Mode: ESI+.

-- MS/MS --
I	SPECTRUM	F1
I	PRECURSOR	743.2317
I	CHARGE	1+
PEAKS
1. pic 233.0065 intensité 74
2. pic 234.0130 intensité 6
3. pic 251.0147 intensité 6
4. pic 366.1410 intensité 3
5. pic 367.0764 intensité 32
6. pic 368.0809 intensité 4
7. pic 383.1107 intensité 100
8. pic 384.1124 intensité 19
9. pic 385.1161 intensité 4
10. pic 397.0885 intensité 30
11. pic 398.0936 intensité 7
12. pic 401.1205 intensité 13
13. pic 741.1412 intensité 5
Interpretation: Ion C38H40NaO14+, likely [2M+Na]+ of C19H20O7; structure open. Another ion of the same compound would help confirm this. Eluted at 353 s.
Assigned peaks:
m/z 233.0065 C9H6NaO6+
m/z 383.1107 C19H20NaO7+
m/z 401.1205 C19H22NaO8+

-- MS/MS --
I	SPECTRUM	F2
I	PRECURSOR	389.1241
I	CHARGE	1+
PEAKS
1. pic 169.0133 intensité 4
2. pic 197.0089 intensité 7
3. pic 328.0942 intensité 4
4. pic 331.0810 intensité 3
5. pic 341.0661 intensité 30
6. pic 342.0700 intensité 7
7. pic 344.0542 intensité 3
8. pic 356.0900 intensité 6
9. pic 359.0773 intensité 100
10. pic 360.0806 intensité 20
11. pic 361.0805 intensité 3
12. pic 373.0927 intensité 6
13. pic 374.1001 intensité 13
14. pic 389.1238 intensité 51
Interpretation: C20H20O8, seen as [M+H]+. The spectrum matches 5-Demethylnobiletin, COc1ccc(-c2cc(=O)c3c(O)c(OC)c(OC)c(OC)c3o2)cc1OC (MSI level 2). Belongs to Phenylpropanoids and polyketides > Flavonoids. Eluted at 377 s.
Assigned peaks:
m/z 169.0133 C7H5O5+
m/z 197.0089 C8H5O6+ (loss of C12H16O2)
m/z 331.0810 C17H15O7+ (loss of C3H6O)
m/z 341.0661 C18H13O7+ (loss of C2H8O)
m/z 359.0773 C18H15O8+ (loss of C2H6)
m/z 373.0927 C19H17O8+ (loss of CH4)
m/z 374.1001 C19H18O8+•
m/z 389.1238 precursor

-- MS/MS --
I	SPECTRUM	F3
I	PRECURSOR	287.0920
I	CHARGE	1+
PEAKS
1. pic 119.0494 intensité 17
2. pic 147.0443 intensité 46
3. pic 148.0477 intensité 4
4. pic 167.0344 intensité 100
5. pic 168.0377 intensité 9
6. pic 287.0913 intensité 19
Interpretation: Level 2: Sakuranetin | C16H14O5 | [M+H]+ | COc1cc(O)c2c(c1)OC(c1ccc(O)cc1)CC2=O. Compound class: Phenylpropanoids and polyketides > Flavonoids. Eluted at 343 s.
Assigned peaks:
m/z 119.0494 C8H7O+ (loss of C8H8O4)
m/z 147.0443 C9H7O2+ (loss of C7H8O3)
m/z 167.0344 C8H7O4+ (loss of C8H8O)
m/z 287.0913 precursor

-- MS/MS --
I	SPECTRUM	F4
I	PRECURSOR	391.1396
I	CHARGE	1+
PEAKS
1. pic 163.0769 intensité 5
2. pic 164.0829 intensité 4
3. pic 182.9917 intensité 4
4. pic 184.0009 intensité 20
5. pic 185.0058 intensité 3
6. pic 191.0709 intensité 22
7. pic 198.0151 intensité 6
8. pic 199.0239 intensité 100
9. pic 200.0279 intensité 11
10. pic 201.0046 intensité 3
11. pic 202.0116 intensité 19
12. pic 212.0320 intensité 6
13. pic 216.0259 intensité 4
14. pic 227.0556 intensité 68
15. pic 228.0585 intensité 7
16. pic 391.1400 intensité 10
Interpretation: Ion C20H23O8+, likely [M+H]+ of C20H22O8; structure open. Eluted at 337 s.
Assigned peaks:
m/z 184.0009 C7H4O6+•
m/z 191.0709 C11H11O3+
m/z 199.0239 C8H7O6+ (loss of C12H16O2)
m/z 202.0116 C7H6O7+•
m/z 227.0556 C10H11O6+ (loss of C10H12O2)
m/z 391.1400 precursor

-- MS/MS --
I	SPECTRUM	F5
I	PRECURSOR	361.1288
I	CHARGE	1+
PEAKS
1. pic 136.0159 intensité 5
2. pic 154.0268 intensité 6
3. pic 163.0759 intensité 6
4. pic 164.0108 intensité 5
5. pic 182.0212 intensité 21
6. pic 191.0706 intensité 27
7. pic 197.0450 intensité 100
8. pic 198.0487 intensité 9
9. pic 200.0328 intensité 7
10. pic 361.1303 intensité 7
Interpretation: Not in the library, but it fragments like a known compound (COc1ccc(C=CC(=O)c2ccc(OC)cc2OC)c(OC)c1) offset by +31.9898 = +O2. So [M+H]+ of C19H20O7. Reads as two more oxygens. The scaffold is a hypothesis. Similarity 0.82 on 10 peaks. Eluted at 353 s.
Assigned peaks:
m/z 163.0759 C10H11O2+ (loss of C9H10O5)
m/z 182.0212 C8H6O5+•
m/z 191.0706 C11H11O3+ (loss of C8H10O4)
m/z 197.0450 C9H9O5+ (loss of C10H12O2)
m/z 361.1303 precursor

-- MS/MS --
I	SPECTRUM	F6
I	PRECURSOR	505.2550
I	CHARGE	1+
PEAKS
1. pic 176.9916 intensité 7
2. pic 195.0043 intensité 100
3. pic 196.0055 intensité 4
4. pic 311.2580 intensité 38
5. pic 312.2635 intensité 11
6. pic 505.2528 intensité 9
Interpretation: Ion C22H43NaO9P+, likely [M+Na]+ of C22H43O9P; structure open. Likely class: Glycerophospholipids. Eluted at 414 s.
Assigned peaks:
m/z 195.0043 C3H9NaO6P+
m/z 311.2580 C19H35O3+ (loss of C3H8NaO6P)
m/z 505.2528 precursor

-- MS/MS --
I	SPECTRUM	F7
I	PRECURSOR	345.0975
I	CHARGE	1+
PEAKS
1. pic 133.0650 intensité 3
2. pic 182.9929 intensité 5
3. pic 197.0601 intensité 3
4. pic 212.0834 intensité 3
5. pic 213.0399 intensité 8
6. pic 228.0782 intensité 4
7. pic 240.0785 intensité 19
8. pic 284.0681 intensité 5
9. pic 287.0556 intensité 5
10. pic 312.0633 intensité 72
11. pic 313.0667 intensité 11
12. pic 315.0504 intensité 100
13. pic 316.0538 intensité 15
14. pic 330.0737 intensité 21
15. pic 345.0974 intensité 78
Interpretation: [M+H]+ of C18H16O7. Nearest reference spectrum Nevadensin, c1(=O)cc(-c2ccc(OC)cc2)oc2c(OC)c(O)c(OC)c(O)c12; the fit is partial, so an isomer is as likely. Compound class: Flavonoids. Eluted at 348 s.
Assigned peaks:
m/z 133.0650 C9H9O+
m/z 197.0601 C13H9O2+ (loss of C5H8O5)
m/z 213.0399 C9H9O6+ (loss of C9H8O)
m/z 287.0556 C15H11O6+ (loss of C3H6O)
m/z 312.0633 C17H12O6+•
m/z 315.0504 C16H11O7+ (loss of C2H6)
m/z 330.0737 C17H14O7+•
m/z 345.0974 precursor

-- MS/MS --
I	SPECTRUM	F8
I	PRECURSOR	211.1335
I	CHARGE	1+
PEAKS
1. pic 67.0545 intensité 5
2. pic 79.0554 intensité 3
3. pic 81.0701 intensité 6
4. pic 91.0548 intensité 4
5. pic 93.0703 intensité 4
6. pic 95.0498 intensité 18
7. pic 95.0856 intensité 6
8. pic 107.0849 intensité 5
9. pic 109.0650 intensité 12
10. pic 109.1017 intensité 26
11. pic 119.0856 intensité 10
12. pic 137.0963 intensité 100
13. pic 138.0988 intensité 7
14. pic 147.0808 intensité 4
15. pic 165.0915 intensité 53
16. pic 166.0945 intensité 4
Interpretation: Ion C12H19O3+, likely [M+H]+ of C12H18O3; structure open. Eluted at 360 s.
Assigned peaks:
m/z 67.0545 C5H7+ (loss of C7H12O3)
m/z 81.0701 C6H9+ (loss of C6H10O3)
m/z 91.0548 C7H7+ (loss of C5H12O3)
m/z 95.0498 C6H7O+ (loss of C6H12O2)
m/z 95.0856 C7H11+ (loss of C5H8O3)
m/z 107.0849 C8H11+ (loss of C4H8O3)
m/z 109.0650 C7H9O+ (loss of C5H10O2)
m/z 109.1017 C8H13+ (loss of C4H6O3)
m/z 119.0856 C9H11+ (loss of C3H8O3)
m/z 137.0963 C9H13O+ (loss of C3H6O2)
m/z 165.0915 C10H13O2+ (loss of C2H6O)

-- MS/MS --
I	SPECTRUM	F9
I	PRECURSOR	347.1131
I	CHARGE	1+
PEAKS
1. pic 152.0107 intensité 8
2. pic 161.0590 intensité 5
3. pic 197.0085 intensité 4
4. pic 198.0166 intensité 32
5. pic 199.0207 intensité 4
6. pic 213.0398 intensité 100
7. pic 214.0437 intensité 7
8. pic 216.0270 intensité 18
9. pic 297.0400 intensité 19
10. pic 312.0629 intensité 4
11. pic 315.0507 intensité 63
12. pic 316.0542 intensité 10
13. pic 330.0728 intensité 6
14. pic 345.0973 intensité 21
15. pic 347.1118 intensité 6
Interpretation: Ion C18H19O7+, likely [M+H]+ of C18H18O7; structure open. Eluted at 342 s.
Assigned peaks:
m/z 197.0085 C8H5O6+ (loss of C10H14O)
m/z 198.0166 C8H6O6+•
m/z 213.0398 C9H9O6+ (loss of C9H10O)
m/z 216.0270 C8H8O7+•
m/z 347.1118 precursor

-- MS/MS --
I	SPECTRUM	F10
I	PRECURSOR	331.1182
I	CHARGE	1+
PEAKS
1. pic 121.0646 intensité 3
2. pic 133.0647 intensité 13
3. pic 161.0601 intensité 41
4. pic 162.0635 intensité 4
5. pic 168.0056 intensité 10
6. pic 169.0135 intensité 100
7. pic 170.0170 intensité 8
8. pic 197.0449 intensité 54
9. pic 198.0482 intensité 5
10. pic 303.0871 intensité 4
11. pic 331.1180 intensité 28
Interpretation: Ion C18H19O6+, likely [M+H]+ of C18H18O6; structure open. Likely class: Flavonoids. Eluted at 354 s.
Assigned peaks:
m/z 133.0647 C9H9O+ (loss of C9H10O5)
m/z 161.0601 C10H9O2+ (loss of C8H10O4)
m/z 168.0056 C7H4O5+•
m/z 169.0135 C7H5O5+ (loss of C11H14O)
m/z 197.0449 C9H9O5+ (loss of C9H10O)
m/z 331.1180 precursor

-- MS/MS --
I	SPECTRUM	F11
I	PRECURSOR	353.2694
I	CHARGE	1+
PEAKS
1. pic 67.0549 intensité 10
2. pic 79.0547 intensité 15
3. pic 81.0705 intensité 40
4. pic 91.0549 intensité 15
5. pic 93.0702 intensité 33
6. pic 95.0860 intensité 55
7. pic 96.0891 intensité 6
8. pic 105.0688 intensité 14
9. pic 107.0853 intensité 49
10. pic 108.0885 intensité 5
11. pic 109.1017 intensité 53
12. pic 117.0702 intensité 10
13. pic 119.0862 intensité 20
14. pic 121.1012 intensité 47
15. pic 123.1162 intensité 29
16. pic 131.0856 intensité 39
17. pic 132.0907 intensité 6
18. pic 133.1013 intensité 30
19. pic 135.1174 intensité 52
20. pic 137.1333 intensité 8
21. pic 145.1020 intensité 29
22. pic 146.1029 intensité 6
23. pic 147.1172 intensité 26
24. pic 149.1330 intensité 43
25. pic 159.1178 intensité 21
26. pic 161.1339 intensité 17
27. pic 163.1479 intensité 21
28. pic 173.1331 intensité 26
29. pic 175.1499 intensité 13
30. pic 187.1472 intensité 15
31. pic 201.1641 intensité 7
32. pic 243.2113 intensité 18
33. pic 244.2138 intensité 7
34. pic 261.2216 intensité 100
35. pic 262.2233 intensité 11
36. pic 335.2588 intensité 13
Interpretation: Lipid MG 18:3 (C21H36O4, [M+H]+); chains and positions are not fixed. Eluted at 407 s.
Assigned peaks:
m/z 67.0549 C5H7+
m/z 79.0547 C6H7+
m/z 81.0705 C6H9+
m/z 91.0549 C7H7+
m/z 93.0702 C7H9+
m/z 95.0860 C7H11+
m/z 107.0853 C8H11+
m/z 109.1017 C8H13+
m/z 117.0702 C9H9+
m/z 119.0862 C9H11+
m/z 121.1012 C9H13+
m/z 123.1162 C9H15+
m/z 131.0856 C10H11+
m/z 133.1013 C10H13+
m/z 135.1174 C10H15+
m/z 137.1333 C10H17+
m/z 145.1020 C11H13+
m/z 147.1172 C11H15+
m/z 149.1330 C11H17+
m/z 159.1178 C12H15+ (loss of C9H22O4)
m/z 161.1339 C12H17+ (loss of C9H20O4)
m/z 163.1479 C12H19+ (loss of C9H18O4)
m/z 173.1331 C13H17+ (loss of C8H20O4)
m/z 243.2113 C18H27+ (loss of C3H10O4)
m/z 261.2216 C18H29O+ (loss of C3H8O3)
m/z 335.2588 C21H35O3+ (loss of H2O)

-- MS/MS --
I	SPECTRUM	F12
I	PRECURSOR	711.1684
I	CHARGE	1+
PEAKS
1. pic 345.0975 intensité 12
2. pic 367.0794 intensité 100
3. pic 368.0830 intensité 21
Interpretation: Ion formula C36H32NaO14+; adduct and structure open. Eluted at 347 s.
Assigned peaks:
m/z 345.0975 C18H17O7+
m/z 367.0794 C18H16NaO7+

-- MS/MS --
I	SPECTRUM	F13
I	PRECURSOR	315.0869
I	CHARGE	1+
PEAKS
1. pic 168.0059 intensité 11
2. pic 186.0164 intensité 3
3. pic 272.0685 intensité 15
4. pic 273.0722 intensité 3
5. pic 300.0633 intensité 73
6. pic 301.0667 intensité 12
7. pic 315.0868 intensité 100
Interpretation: Ion formula C17H15O6+; adduct and structure open. Likely class: Flavonoids. Eluted at 333 s.
Assigned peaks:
m/z 168.0059 C7H4O5+•
m/z 272.0685 C15H12O5+•
m/z 300.0633 C16H12O6+•
m/z 315.0868 precursor

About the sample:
Source given for the study: food metagenome
Instrument: maXis
Method: dilution 1x
Material: chocolate mint
Study: GFOP - subsets - Qemistree
